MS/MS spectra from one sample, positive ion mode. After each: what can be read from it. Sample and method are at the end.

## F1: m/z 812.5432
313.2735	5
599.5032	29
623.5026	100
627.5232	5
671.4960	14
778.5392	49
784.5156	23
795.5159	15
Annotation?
The ion is C44H79NO10P+. Retention time: 5.3 min.
Peak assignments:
313.2735: C19H37O3+
599.5032: C39H67O4+
784.5156: C42H75NO10P+ (C2H4 lost)
795.5159: C44H76O10P+ (NH3 lost)

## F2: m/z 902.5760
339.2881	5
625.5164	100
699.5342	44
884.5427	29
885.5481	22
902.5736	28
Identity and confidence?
[M+NH4]+ of PI 38:5, C47H81O13P (rule-based lipid annotation). Only the total of carbons and double bonds is known. Retention time: 5.3 min.
Peak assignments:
339.2881: C21H39O3+
699.5342: C40H76O7P+
884.5427: C47H81O13P+•
885.5481: C47H82O13P+ (NH3 lost)
902.5736: C47H85NO13P+ precursor

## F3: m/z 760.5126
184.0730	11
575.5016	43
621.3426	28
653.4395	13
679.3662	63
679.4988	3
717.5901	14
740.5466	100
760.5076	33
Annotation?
[M+H]+ of PS 34:2, C40H74NO10P (rule-based lipid annotation). Retention time: 5.4 min.
Peak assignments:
575.5016: C37H67O4+
653.4395: C33H66O10P+
760.5076: C40H75NO10P+ precursor

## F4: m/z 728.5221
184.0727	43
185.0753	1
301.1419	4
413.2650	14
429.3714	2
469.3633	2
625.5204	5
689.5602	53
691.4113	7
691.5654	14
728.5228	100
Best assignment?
PC 32:3, C40H74NO8P, [M+H]+; phosphatidylcholine by its class-specific fragments. Only the total of carbons and double bonds is known. Retention time: 5.4 min.
Peak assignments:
184.0727: C5H15NO4P+
301.1419: C11H26O7P+
413.2650: C19H42O7P+
728.5228: C40H75NO8P+ precursor

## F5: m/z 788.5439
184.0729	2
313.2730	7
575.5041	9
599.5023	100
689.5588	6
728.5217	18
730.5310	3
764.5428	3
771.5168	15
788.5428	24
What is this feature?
Fragments are those of a phosphatidylglycerol (or its isomer BMP). Mass fits PG 36:4, C42H75O10P, as [M+NH4]+. Retention time: 5.4 min.
Peak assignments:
313.2730: C19H37O3+
575.5041: C37H67O4+
599.5023: C39H67O4+
728.5217: C40H75NO8P+ (C2H4O2 lost)
771.5168: C42H76O10P+ (NH3 lost)
788.5428: C42H79NO10P+ precursor

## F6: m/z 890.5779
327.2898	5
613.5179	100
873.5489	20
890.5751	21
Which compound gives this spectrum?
PI 37:4, C46H81O13P, [M+NH4]+; phosphatidylinositol by its class-specific fragments. Retention time: 5.6 min.
Peak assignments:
327.2898: C20H39O3+
613.5179: C40H69O4+
873.5489: C46H82O13P+ (NH3 lost)
890.5751: C46H85NO13P+ precursor

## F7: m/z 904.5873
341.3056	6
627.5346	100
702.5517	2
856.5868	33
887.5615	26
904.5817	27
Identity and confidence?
Fragments are those of a phosphatidylinositol. Mass fits PI 38:4, C47H83O13P, as [M+NH4]+. Retention time: 5.9 min.
Peak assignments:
341.3056: C21H41O3+
627.5346: C41H71O4+
887.5615: C47H84O13P+ (NH3 lost)

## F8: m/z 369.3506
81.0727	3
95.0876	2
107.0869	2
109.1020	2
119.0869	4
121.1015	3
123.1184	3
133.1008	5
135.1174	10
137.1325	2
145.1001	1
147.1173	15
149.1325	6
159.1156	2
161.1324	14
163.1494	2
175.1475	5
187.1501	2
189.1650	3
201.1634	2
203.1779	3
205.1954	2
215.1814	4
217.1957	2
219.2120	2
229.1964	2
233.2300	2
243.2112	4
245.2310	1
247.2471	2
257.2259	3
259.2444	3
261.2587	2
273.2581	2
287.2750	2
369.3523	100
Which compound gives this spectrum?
The ion is C27H45+. Retention time: 5.9 min.
Peak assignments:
109.1020: C8H13+
121.1015: C9H13+
133.1008: C10H13+
135.1174: C10H15+
137.1325: C10H17+
147.1173: C11H15+
149.1325: C11H17+
161.1324: C12H17+
163.1494: C12H19+
175.1475: C13H19+
189.1650: C14H21+
201.1634: C15H21+
205.1954: C15H25+
215.1814: C16H23+
217.1957: C16H25+
219.2120: C16H27+
229.1964: C17H25+
243.2112: C18H27+
257.2259: C19H29+
261.2587: C19H33+
273.2581: C20H33+ (C7H12 lost)
287.2750: C21H35+ (C6H10 lost)
369.3523: C27H45+ precursor

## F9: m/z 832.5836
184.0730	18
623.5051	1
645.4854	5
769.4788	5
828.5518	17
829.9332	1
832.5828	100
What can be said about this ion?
Level 3: PC 40:7 | C48H82NO8P | [M+H]+. Retention time: 6.0 min.
Peak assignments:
184.0730: C5H15NO4P+
645.4854: C36H70O7P+
832.5828: C48H83NO8P+ precursor

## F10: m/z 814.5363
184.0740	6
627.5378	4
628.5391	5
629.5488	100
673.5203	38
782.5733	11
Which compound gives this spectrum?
The ion is best explained as C47H77NO8P+. Retention time: 6.1 min.
Peak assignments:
184.0740: C5H15NO4P+
629.5488: C41H73O4+
673.5203: C45H69O4+

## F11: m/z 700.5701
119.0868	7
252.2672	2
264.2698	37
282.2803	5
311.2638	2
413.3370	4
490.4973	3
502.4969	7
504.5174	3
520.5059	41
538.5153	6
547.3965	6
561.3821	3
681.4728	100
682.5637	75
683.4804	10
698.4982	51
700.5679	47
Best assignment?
Level 3: HexCer 18:1;O2/16:0 | C40H77NO8 | [M+H]+. Retention time: 6.1 min.
Peak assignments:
119.0868: C9H11+
264.2698: C18H34N+
282.2803: C18H36NO+
502.4969: C34H64NO+
682.5637: C40H76NO7+ (H2O lost)
700.5679: C40H78NO8+ precursor

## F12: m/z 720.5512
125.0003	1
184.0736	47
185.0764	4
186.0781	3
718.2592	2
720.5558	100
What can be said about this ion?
phosphatidylcholine; PC 31:0; C39H78NO8P; [M+H]+. Retention time: 6.1 min.
Peak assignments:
184.0736: C5H15NO4P+
720.5558: C39H79NO8P+ precursor

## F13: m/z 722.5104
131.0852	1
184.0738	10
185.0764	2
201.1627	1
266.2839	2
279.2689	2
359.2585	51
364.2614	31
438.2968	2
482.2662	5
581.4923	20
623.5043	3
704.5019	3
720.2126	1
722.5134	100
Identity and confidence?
The ion is C41H73NO7P+. Retention time: 6.2 min.
Peak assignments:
184.0738: C5H15NO4P+
279.2689: C19H35O+
359.2585: C23H35O3+
364.2614: C18H39NO4P+
482.2662: C25H41NO6P+
623.5043: C41H67O4+ (H6NO3P lost)
704.5019: C41H71NO6P+ (H2O lost)
722.5134: C41H73NO7P+ precursor

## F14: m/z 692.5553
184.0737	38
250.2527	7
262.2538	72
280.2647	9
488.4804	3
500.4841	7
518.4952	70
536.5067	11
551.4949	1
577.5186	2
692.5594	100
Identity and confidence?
ether phosphatidylcholine; PC O-30:0; C38H78NO7P; [M+H]+. Sum composition; the individual chains are not resolved. Retention time: 6.2 min.
Peak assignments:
184.0737: C5H15NO4P+
250.2527: C17H32N+
262.2538: C18H32N+
280.2647: C18H34NO+
536.5067: C34H66NO3+
692.5594: C38H79NO7P+ precursor

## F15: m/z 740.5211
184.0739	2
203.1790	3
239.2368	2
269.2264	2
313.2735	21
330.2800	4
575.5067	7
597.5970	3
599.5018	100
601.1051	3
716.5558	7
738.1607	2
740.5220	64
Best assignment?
phosphatidylethanolamine; PE 36:4; C41H74NO8P; [M+H]+. Retention time: 6.3 min.
Peak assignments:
313.2735: C19H37O3+
575.5067: C37H67O4+
599.5018: C39H67O4+
740.5220: C41H75NO8P+ precursor

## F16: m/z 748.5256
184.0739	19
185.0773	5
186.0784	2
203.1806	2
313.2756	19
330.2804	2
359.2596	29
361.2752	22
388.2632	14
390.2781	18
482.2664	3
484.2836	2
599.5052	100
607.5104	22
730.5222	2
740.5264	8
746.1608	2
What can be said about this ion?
The ion is C43H75NO7P+. Retention time: 6.3 min.
Peak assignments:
184.0739: C5H15NO4P+
313.2756: C19H37O3+
359.2596: C23H35O3+
361.2752: C23H37O3+
599.5052: C39H67O4+
607.5104: C41H67O3+

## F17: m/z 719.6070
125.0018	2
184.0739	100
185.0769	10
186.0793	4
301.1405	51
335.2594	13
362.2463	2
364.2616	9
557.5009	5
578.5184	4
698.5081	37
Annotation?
[M+H]+ of SM 35:0;O2, C40H83N2O6P (rule-based lipid annotation). Retention time: 6.4 min.
Peak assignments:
184.0739: C5H15NO4P+
335.2594: C21H35O3+
364.2616: C18H39NO4P+

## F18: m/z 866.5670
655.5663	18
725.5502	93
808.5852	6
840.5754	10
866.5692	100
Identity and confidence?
Fragments are those of a phosphatidylethanolamine. Mass fits PE 46:11, C51H80NO8P, as [M+H]+. Sum composition; the individual chains are not resolved. Retention time: 6.4 min.
Peak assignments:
655.5663: C43H75O4+
866.5692: C51H81NO8P+ precursor

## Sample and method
Organism or sample type: Mus musculus
Run details: method: QTOF positive mode; genotype: ABCA1/ABCG1 double knockout, macrophage specific (LysM Cre); material: retinal tissue; time: 1 year old; sex: female
Data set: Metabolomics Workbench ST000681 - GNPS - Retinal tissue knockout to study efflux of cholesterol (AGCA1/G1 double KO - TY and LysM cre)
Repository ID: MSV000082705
